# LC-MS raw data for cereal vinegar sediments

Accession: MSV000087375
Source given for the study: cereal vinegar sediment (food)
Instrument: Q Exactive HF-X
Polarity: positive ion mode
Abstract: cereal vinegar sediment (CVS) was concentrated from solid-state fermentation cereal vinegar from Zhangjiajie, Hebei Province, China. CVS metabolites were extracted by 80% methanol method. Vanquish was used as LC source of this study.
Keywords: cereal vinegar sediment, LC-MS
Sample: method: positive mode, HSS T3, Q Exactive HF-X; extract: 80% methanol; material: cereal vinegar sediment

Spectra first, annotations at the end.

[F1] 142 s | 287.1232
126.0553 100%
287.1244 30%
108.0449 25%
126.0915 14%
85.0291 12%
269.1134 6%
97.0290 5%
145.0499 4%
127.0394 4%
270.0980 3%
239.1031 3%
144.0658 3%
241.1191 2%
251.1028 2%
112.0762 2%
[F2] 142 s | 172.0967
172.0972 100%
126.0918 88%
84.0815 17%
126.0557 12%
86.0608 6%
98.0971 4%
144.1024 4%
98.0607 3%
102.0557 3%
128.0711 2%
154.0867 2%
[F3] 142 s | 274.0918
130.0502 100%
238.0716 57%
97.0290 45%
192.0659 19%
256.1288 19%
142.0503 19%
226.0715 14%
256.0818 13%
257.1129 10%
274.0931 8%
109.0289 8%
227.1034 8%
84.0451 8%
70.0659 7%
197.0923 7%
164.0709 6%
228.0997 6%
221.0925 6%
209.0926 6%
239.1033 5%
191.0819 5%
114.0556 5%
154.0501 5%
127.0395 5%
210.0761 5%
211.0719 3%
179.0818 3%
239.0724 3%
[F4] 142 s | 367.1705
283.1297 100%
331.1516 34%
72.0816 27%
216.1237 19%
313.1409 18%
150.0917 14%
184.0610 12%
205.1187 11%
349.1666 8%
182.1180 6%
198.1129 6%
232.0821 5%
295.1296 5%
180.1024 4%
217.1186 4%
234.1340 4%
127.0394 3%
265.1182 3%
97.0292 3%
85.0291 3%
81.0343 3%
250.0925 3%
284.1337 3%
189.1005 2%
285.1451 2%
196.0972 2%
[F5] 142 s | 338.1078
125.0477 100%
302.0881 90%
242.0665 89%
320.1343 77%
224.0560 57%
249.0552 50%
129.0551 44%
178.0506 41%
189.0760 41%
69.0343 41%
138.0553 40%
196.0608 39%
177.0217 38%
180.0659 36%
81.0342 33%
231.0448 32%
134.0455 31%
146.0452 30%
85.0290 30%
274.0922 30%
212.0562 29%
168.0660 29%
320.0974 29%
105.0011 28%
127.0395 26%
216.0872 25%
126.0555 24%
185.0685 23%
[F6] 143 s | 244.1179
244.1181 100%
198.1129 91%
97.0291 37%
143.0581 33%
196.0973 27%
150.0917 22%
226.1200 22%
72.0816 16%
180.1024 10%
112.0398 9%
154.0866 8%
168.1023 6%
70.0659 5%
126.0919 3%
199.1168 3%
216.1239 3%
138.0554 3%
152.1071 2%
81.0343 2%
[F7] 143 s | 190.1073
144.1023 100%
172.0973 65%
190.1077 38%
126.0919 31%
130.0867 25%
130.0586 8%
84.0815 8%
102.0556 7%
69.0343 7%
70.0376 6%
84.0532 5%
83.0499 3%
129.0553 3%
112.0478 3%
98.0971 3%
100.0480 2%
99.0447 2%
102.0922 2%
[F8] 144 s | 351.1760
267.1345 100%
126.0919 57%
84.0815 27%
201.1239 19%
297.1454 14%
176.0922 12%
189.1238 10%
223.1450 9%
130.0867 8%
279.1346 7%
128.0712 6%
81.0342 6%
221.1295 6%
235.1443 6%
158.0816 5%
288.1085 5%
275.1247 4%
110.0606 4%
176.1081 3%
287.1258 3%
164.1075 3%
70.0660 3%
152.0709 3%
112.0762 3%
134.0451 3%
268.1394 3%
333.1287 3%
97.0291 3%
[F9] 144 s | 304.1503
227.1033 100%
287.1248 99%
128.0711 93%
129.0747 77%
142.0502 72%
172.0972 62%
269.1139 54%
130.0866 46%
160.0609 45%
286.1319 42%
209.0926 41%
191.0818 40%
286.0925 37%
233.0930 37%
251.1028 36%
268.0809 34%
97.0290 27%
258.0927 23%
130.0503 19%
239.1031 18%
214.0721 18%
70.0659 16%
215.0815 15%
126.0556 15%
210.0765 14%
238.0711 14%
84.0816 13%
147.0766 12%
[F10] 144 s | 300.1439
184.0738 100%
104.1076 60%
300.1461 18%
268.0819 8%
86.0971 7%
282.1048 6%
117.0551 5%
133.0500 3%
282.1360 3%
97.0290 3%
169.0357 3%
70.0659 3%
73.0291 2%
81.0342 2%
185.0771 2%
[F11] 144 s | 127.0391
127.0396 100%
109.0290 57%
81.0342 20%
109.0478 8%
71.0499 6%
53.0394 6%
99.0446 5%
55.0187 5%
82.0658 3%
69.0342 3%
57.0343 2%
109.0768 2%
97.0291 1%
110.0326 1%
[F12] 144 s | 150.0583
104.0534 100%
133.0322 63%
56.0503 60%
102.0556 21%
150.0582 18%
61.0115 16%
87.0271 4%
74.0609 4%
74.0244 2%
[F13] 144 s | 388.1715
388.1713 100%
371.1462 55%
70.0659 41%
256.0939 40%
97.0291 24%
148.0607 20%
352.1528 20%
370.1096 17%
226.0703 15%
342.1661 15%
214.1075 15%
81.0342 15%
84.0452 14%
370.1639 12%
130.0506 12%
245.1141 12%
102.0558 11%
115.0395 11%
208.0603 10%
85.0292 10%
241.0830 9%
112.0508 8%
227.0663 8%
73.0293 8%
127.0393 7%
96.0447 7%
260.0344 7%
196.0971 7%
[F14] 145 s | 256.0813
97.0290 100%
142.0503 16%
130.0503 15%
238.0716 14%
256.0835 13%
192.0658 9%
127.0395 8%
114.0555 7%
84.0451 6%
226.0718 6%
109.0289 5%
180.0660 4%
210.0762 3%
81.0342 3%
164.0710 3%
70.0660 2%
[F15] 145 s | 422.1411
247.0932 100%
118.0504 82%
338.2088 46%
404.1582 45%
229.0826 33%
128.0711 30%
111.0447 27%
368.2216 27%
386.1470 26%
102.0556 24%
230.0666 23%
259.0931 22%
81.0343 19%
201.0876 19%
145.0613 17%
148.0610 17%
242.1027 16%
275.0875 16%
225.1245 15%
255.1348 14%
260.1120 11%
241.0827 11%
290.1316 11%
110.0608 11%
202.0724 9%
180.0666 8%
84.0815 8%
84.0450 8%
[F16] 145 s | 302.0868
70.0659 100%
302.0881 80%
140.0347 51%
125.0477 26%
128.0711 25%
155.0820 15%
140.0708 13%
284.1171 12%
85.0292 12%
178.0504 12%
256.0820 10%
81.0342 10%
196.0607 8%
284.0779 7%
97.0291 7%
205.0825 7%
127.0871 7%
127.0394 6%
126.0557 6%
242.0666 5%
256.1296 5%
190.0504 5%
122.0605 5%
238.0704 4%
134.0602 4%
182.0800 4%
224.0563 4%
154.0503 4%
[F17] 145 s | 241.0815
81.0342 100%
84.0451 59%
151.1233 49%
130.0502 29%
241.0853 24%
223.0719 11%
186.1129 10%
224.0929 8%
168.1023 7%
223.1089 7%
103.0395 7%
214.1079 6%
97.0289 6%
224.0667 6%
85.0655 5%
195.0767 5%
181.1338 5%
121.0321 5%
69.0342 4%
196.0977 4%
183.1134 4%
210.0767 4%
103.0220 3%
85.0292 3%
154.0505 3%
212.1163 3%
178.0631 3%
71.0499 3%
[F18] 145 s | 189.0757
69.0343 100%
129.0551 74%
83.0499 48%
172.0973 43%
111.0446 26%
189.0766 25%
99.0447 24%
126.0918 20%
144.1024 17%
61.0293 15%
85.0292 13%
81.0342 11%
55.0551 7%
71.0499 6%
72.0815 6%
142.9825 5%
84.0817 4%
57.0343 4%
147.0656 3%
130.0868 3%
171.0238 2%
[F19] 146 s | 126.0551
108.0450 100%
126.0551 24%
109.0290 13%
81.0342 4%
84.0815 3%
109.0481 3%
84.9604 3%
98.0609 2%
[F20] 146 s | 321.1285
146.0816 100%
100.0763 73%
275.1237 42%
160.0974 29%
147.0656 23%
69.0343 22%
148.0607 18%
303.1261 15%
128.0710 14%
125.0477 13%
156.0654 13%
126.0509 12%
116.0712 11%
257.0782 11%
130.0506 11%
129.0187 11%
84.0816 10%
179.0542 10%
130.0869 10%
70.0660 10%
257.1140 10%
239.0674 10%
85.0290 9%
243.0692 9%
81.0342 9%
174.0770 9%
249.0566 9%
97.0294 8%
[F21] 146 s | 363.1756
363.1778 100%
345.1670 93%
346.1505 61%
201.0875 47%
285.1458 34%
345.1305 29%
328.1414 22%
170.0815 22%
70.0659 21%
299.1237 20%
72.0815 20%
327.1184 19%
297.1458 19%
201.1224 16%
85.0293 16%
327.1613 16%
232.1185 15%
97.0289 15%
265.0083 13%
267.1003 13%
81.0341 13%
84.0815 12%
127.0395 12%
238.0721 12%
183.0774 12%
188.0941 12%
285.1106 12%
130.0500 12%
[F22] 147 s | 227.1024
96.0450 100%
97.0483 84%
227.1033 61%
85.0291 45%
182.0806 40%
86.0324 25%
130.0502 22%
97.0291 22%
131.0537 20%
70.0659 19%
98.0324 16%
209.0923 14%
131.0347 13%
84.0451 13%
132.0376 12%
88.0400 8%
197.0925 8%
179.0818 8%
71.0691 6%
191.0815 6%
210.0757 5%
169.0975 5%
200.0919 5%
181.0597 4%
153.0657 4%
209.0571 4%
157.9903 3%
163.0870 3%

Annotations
F1 (287.1232): The ion is C12H19N2O6+. (p = 1.00).
Peak assignments: 287.1244 C12H19N2O6+ (precursor) | 269.1134 C12H17N2O5+ loss of H2O | 145.0499 C6H9O4+ | 127.0394 C6H7O3+ | 126.0915 C7H12NO+ | 126.0553 C6H8NO2+ | 108.0449 C6H6NO+ | 97.0290 C5H5O2+ | 85.0291 C4H5O2+
F2 (172.0967): The ion is C8H14NO3+. Likely class: Carboxylic acids and derivatives.
Peak assignments: 172.0972 C8H14NO3+ (precursor) | 144.1024 C7H14NO2+ loss of CO | 126.0918 C7H12NO+ loss of CH2O2 | 126.0557 C6H8NO2+ loss of C2H6O | 98.0971 C6H12N+ loss of C2H2O3 | 86.0608 C4H8NO+ loss of C4H6O2 | 84.0815 C5H10N+ loss of C3H4O3
F3 (274.0918): The ion is C11H16NO7+. Likely class: Carboxylic acids and derivatives. Co-elutes with F5, which gives this ion as a fragment: possibly formed in the source.
Peak assignments: 274.0931 C11H16NO7+ (precursor) | 256.0818 C11H14NO6+ loss of H2O | 238.0716 C11H12NO5+ loss of 2 H2O | 226.0715 C10H12NO5+ loss of CH4O2 | 210.0761 C10H12NO4+ loss of CH2O2 + H2O | 192.0659 C10H10NO3+ loss of CH6O4 | 164.0709 C9H10NO2+ | 154.0501 C7H8NO3+ | 142.0503 C6H8NO3+ | 130.0502 C5H8NO3+ | 127.0395 C6H7O3+ | 114.0556 C5H8NO2+ | 109.0289 C6H5O2+ | 97.0290 C5H5O2+ | 84.0451 C4H6NO+ | 70.0659 C4H8N+
F4 (367.1705): Ion C14H27N2O9+, likely [M+H]+ of C14H26N2O9; structure open. Likely class: Carboxylic acids and derivatives. (p = 0.93).
Peak assignments: 331.1516 C14H23N2O7+ loss of 2 H2O | 313.1409 C14H21N2O6+ loss of 3 H2O | 295.1296 C14H19N2O5+ loss of H8O4 | 283.1297 C13H19N2O5+ loss of CH8O4 | 232.0821 C9H14NO6+ | 217.1186 C9H17N2O4+ | 216.1237 C10H18NO4+ | 205.1187 C8H17N2O4+ | 198.1129 C10H16NO3+ | 184.0610 C8H10NO4+ | 182.1180 C10H16NO2+ | 180.1024 C10H14NO2+ | 150.0917 C9H12NO+ | 72.0816 C4H10N+
F5 (338.1078): The ion is C12H20NO10+.
Peak assignments: 302.0881 C12H16NO8+ loss of 2 H2O | 242.0665 C10H12NO6+ loss of C2H8O4 | 224.0560 C10H10NO5+ | 216.0872 C9H14NO5+ | 212.0562 C9H10NO5+ | 196.0608 C9H10NO4+ | 189.0760 C8H13O5+ | 185.0685 C8H11NO4+• | 180.0659 C9H10NO3+ | 178.0506 C9H8NO3+ | 168.0660 C8H10NO3+ | 146.0452 C5H8NO4+ | 138.0553 C7H8NO2+ | 134.0455 C4H8NO4+ | 129.0551 C6H9O3+ | 127.0395 C6H7O3+ | 126.0555 C6H8NO2+ | 125.0477 C6H7NO2+• | 85.0290 C4H5O2+ | 81.0342 C5H5O+ | 69.0343 C4H5O+
F6 (244.1179): The ion is C11H18NO5+. Likely class: Carboxylic acids and derivatives.
Peak assignments: 244.1181 C11H18NO5+ (precursor) | 198.1129 C10H16NO3+ loss of CH2O2 | 196.0973 C10H14NO3+ loss of CH4O2 | 180.1024 C10H14NO2+ loss of CH2O2 + H2O | 168.1023 C9H14NO2+ loss of C2H4O3 | 154.0866 C8H12NO2+ loss of C3H6O3 | 150.0917 C9H12NO+ loss of C2H6O4 | 112.0398 C5H6NO2+ | 97.0291 C5H5O2+ | 72.0816 C4H10N+ | 70.0659 C4H8N+
F7 (190.1073): The ion is C8H16NO4+. Likely class: Carboxylic acids and derivatives.
Peak assignments: 190.1077 C8H16NO4+ (precursor) | 172.0973 C8H14NO3+ loss of H2O | 144.1023 C7H14NO2+ loss of CH2O2 | 130.0867 C6H12NO2+ loss of C2H4O2 | 126.0919 C7H12NO+ loss of CH2O2 + H2O | 102.0556 C4H8NO2+ loss of C4H8O2 | 84.0815 C5H10N+ | 69.0343 C4H5O+
F8 (351.1760): Ion C14H27N2O8+, likely [M+H]+ of C14H26N2O8; structure open.
Peak assignments: 297.1454 C14H21N2O5+ loss of 3 H2O | 288.1085 C12H18NO7+ loss of C2H9NO | 279.1346 C14H19N2O4+ loss of H8O4 | 275.1247 C11H19N2O6+ loss of C3H8O2 | 267.1345 C13H19N2O4+ loss of CH8O4 | 235.1443 C13H19N2O2+ | 223.1450 C12H19N2O2+ | 221.1295 C12H17N2O2+ | 201.1239 C9H17N2O3+ | 189.1238 C8H17N2O3+ | 176.0922 C7H14NO4+ | 158.0816 C7H12NO3+ | 130.0867 C6H12NO2+ | 128.0712 C6H10NO2+ | 126.0919 C7H12NO+ | 84.0815 C5H10N+ | 81.0342 C5H5O+
F9 (304.1503): The ion is C12H22N3O6+.
Peak assignments: 287.1248 C12H19N2O6+ loss of NH3 | 269.1139 C12H17N2O5+ loss of H2O + NH3 | 251.1028 C12H15N2O4+ loss of 2 H2O + NH3 | 239.1031 C11H15N2O4+ loss of CH7NO2 | 233.0930 C12H13N2O3+ loss of H9NO3 | 227.1033 C10H15N2O4+ loss of C2H7NO2 | 214.0721 C9H12NO5+ loss of C3H10N2O | 210.0765 C10H12NO4+ loss of C2H10N2O2 | 209.0926 C10H13N2O3+ loss of C2H9NO3 | 191.0818 C10H11N2O2+ | 172.0972 C8H14NO3+ | 160.0609 C6H10NO4+ | 147.0766 C5H11N2O3+ | 142.0502 C6H8NO3+ | 130.0866 C6H12NO2+ | 130.0503 C5H8NO3+ | 128.0711 C6H10NO2+ | 126.0556 C6H8NO2+ | 97.0290 C5H5O2+ | 84.0816 C5H10N+ | 70.0659 C4H8N+
F10 (300.1439): Formula only (level 4): ion C14H22NO6+; adduct uncertain.
Peak assignments: 300.1461 C14H22NO6+ (precursor) | 184.0738 C9H12O4+• | 117.0551 C5H9O3+ | 104.1076 C5H14NO+ | 86.0971 C5H12N+
F11 (127.0391): The ion is C6H7O3+.
Peak assignments: 127.0396 C6H7O3+ (precursor) | 109.0290 C6H5O2+ loss of H2O | 99.0446 C5H7O2+ loss of CO | 81.0342 C5H5O+ loss of CH2O2 | 71.0499 C4H7O+ loss of C2O2 | 69.0342 C4H5O+ loss of C2H2O2 | 55.0187 C3H3O+ loss of C3H4O2 | 53.0394 C4H5+ loss of C2H2O3
F12 (150.0583): Putatively Methionine (C5H11NO2S, [M+H]+): CSCCC(N)C(=O)O.
Peak assignments: 150.0582 C5H12NO2S+ (precursor) | 133.0322 C5H9O2S+ loss of NH3 | 104.0534 C4H10NS+ loss of CH2O2 | 102.0556 C4H8NO2+ loss of CH4S | 87.0271 C4H7S+ loss of CH5NO2 | 74.0609 C3H8NO+ loss of C2H4OS | 74.0244 C2H4NO2+ loss of C3H8S | 61.0115 C2H5S+ loss of C3H7NO2 | 56.0503 C3H6N+ loss of C2H6O2S
F13 (388.1715): The ion is C16H26N3O8+.
Peak assignments: 388.1713 C16H26N3O8+ (precursor) | 371.1462 C16H23N2O8+ loss of NH3 | 370.1639 C16H24N3O7+ loss of H2O | 352.1528 C16H22N3O6+ loss of 2 H2O | 256.0939 C10H14N3O5+ | 245.1141 C10H17N2O5+ | 241.0830 C10H13N2O5+ | 214.1075 C10H16NO4+ | 196.0971 C10H14NO3+ | 148.0607 C5H10NO4+ | 130.0506 C5H8NO3+ | 127.0393 C6H7O3+ | 115.0395 C5H7O3+ | 112.0508 C4H6N3O+ | 102.0558 C4H8NO2+ | 97.0291 C5H5O2+ | 96.0447 C5H6NO+ | 85.0292 C4H5O2+ | 84.0452 C4H6NO+ | 81.0342 C5H5O+ | 73.0293 C3H5O2+ | 70.0659 C4H8N+
F14 (256.0813): The ion is C11H14NO6+. Likely class: Carboxylic acids and derivatives.
Peak assignments: 256.0835 C11H14NO6+ (precursor) | 238.0716 C11H12NO5+ loss of H2O | 226.0718 C10H12NO5+ loss of CH2O | 192.0658 C10H10NO3+ loss of CH2O2 + H2O | 142.0503 C6H8NO3+ | 130.0503 C5H8NO3+ | 127.0395 C6H7O3+ | 114.0555 C5H8NO2+ | 109.0289 C6H5O2+ | 97.0290 C5H5O2+ | 84.0451 C4H6NO+
F15 (422.1411): Ion C15H24N3O11+, likely [M+H]+ of C15H23N3O11; structure open. (p = 0.91).
Peak assignments: 259.0931 C10H15N2O6+ | 255.1348 C12H19N2O4+ | 247.0932 C9H15N2O6+ | 242.1027 C11H16NO5+ | 241.0827 C10H13N2O5+ | 230.0666 C9H12NO6+ | 229.0826 C9H13N2O5+ | 225.1245 C11H17N2O3+ | 202.0724 C8H12NO5+ | 201.0876 C8H13N2O4+ | 180.0666 C9H10NO3+ | 148.0610 C5H10NO4+ | 145.0613 C5H9N2O3+ | 128.0711 C6H10NO2+ | 118.0504 C4H8NO3+ | 111.0447 C6H7O2+ | 110.0608 C6H8NO+ | 102.0556 C4H8NO2+ | 84.0815 C5H10N+ | 84.0450 C4H6NO+ | 81.0343 C5H5O+
F16 (302.0868): The ion is C12H16NO8+.
Peak assignments: 302.0881 C12H16NO8+ (precursor) | 284.0779 C12H14NO7+ loss of H2O | 256.0820 C11H14NO6+ loss of CH2O2 | 242.0666 C10H12NO6+ loss of C2H4O2 | 196.0607 C9H10NO4+ | 190.0504 C10H8NO3+ | 178.0504 C9H8NO3+ | 140.0708 C7H10NO2+ | 140.0347 C6H6NO3+ | 134.0602 C8H8NO+ | 128.0711 C6H10NO2+ | 127.0394 C6H7O3+ | 126.0557 C6H8NO2+ | 125.0477 C6H7NO2+• | 122.0605 C7H8NO+ | 97.0291 C5H5O2+ | 85.0292 C4H5O2+ | 81.0342 C5H5O+ | 70.0659 C4H8N+
F17 (241.0815): The ion is C10H13N2O5+. Likely class: Carboxylic acids and derivatives. (p = 0.99).
Peak assignments: 241.0853 C10H13N2O5+ (precursor) | 223.0719 C10H11N2O4+ loss of H2O | 195.0767 C9H11N2O3+ loss of CH2O2 | 130.0502 C5H8NO3+ | 103.0395 C4H7O3+ | 97.0289 C5H5O2+ | 85.0655 C5H9O+ | 84.0451 C4H6NO+ | 81.0342 C5H5O+ | 69.0342 C4H5O+
F18 (189.0757): The ion is C8H13O5+. (p = 1.00).
Peak assignments: 189.0766 C8H13O5+ (precursor) | 129.0551 C6H9O3+ loss of C2H4O2 | 111.0446 C6H7O2+ loss of C2H6O3 | 99.0447 C5H7O2+ loss of C3H6O3 | 85.0292 C4H5O2+ | 83.0499 C5H7O+ | 81.0342 C5H5O+ | 71.0499 C4H7O+ | 69.0343 C4H5O+ | 61.0293 C2H5O2+ | 55.0551 C4H7+
F19 (126.0551): The ion is C6H8NO2+. Likely class: Phenols.
Peak assignments: 126.0551 C6H8NO2+ (precursor) | 109.0290 C6H5O2+ loss of NH3 | 108.0450 C6H6NO+ loss of H2O | 81.0342 C5H5O+ loss of CH3NO
F20 (321.1285): Ion C12H21N2O8+, likely [M+H]+ of C12H20N2O8; structure open. (p = 0.94).
Peak assignments: 257.1140 C11H17N2O5+ loss of CH2O2 + H2O | 257.0782 C10H13N2O6+ loss of C2H8O2 | 239.0674 C10H11N2O5+ loss of C2H10O3 | 174.0770 C7H12NO4+ | 160.0974 C7H14NO3+ | 156.0654 C7H10NO3+ | 148.0607 C5H10NO4+ | 147.0656 C6H11O4+ | 146.0816 C6H12NO3+ | 130.0869 C6H12NO2+ | 130.0506 C5H8NO3+ | 129.0187 C5H5O4+ | 128.0710 C6H10NO2+ | 125.0477 C6H7NO2+• | 116.0712 C5H10NO2+ | 100.0763 C5H10NO+ | 97.0294 C5H5O2+ | 85.0290 C4H5O2+ | 84.0816 C5H10N+ | 81.0342 C5H5O+ | 70.0660 C4H8N+ | 69.0343 C4H5O+
F21 (363.1756): Tentative composition C15H27N2O8+. Another ion of the same compound would help confirm this. (p = 0.61).
Peak assignments: 363.1778 C15H27N2O8+ (precursor) | 346.1505 C15H24NO8+ loss of NH3 | 345.1670 C15H25N2O7+ loss of H2O | 328.1414 C15H22NO7+ loss of H2O + NH3 | 297.1458 C14H21N2O5+ loss of CH6O3 | 285.1458 C13H21N2O5+ loss of C2H6O3 | 232.1185 C10H18NO5+ | 201.0875 C8H13N2O4+ | 183.0774 C8H11N2O3+ | 170.0815 C8H12NO3+ | 130.0500 C5H8NO3+ | 127.0395 C6H7O3+ | 97.0289 C5H5O2+ | 85.0293 C4H5O2+ | 84.0815 C5H10N+ | 81.0341 C5H5O+ | 72.0815 C4H10N+ | 70.0659 C4H8N+
F22 (227.1024): The ion is C10H15N2O4+. (p = 0.99).
Peak assignments: 227.1033 C10H15N2O4+ (precursor) | 209.0923 C10H13N2O3+ loss of H2O | 200.0919 C9H14NO4+ loss of HCN | 197.0925 C9H13N2O3+ loss of CH2O | 191.0815 C10H11N2O2+ loss of 2 H2O | 179.0818 C9H11N2O2+ loss of CH4O2 | 169.0975 C8H13N2O2+ loss of C2H2O2 | 153.0657 C7H9N2O2+ loss of C3H6O2 | 131.0347 C5H7O4+ loss of C5H8N2 | 130.0502 C5H8NO3+ loss of C5H7NO | 97.0291 C5H5O2+ | 96.0450 C5H6NO+ | 88.0400 C3H6NO2+ | 85.0291 C4H5O2+ | 84.0451 C4H6NO+ | 70.0659 C4H8N+
